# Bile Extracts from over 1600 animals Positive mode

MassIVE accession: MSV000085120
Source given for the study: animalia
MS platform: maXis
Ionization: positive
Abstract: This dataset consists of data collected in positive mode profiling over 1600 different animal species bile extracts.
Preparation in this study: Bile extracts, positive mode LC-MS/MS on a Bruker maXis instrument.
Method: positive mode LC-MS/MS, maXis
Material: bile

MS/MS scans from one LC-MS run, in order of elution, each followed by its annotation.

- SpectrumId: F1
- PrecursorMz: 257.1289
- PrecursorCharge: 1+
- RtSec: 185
- 155.0711 | 4
- 183.0909 | 53 (C12H11N2+ (loss of C3H6O2))
- 184.0925 | 8
- 209.1073 | 6 (C14H13N2+ (loss of CH4O2))
- 211.0538 | 4
- 211.1229 | 100 (C14H15N2+ (loss of CH2O2))
- 212.1286 | 12
- 213.1370 | 4
- 229.1347 | 11 (C14H17N2O+ (loss of CO))
- 257.1282 | 4 (C15H17N2O2+ (precursor))
The ion is C15H17N2O2+.

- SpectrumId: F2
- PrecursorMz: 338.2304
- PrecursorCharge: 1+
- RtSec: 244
- 122.0571 | 5
- 169.0792 | 19
- 204.1413 | 11
- 206.1102 | 5
- 260.2062 | 9
- 288.1934 | 57 (C18H26NO2+ (loss of CH6O2))
- 289.1470 | 5
- 289.2000 | 18
- 306.2067 | 100 (C18H28NO3+ (loss of CH4O))
- 307.2083 | 27
Likely formula C19H31NO4 ([M+H]+, ion C19H32NO4+).
Candidates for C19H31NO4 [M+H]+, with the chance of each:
CCCCCC(O)C=Cc1ocnc1CCCCCCC(=O)OC, p=0.23
not listed, p=0.77

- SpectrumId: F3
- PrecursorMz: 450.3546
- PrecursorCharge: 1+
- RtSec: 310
- 142.1224 | 100 (C8H16NO+)
- 145.1007 | 18 (C11H13+)
- 159.1169 | 18 (C12H15+)
- 213.1631 | 61 (C16H21+)
- 241.1929 | 30 (C18H25+)
- 253.1932 | 43
- 254.2022 | 36
- 255.2090 | 64
- 379.2981 | 28 (C27H39O+ (loss of H9NO3))
- 396.3239 | 48 (C27H42NO+ (loss of 3 H2O))
Best ion formula, uncertain: C27H48NO4+.

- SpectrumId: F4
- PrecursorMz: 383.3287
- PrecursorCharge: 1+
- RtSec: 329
- 145.0993 | 37 (C11H13+)
- 159.1154 | 37 (C12H15+)
- 199.1460 | 36 (C15H19+ (loss of C12H24O))
- 213.1627 | 43 (C16H21+ (loss of C11H22O))
- 215.1775 | 40 (C16H23+ (loss of C11H20O))
- 227.1765 | 43 (C17H23+ (loss of C10H20O))
- 253.1938 | 37 (C19H25+ (loss of C8H18O))
- 255.2104 | 45 (C19H27+ (loss of C8H16O))
- 281.2254 | 58
- 365.3205 | 100 (C27H41+ (loss of H2O))
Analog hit: trihydroxycholestanoic acid | CC(CCCC(C)C1CCC2C3C(O)CC4CC(O)CCC4(C)C3CC(O)C12C)C(=O)O | [M+H-2H2O]+ | delta -31.9898 | -O2. Ion formula C27H43O+. The formula is firmer than the structure.

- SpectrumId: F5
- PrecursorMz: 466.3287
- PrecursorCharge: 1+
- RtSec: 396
- 184.0715 | 18 (C5H15NO4P+)
- 266.2771 | 9
- 294.3129 | 100 (C20H40N+ (loss of C3H9O6P))
- 295.3173 | 24
- 312.3130 | 22
- 313.2656 | 6
- 313.3308 | 6
- 448.3242 | 6
- 463.2851 | 19
- 464.3150 | 12
The ion is C23H49NO6P+.
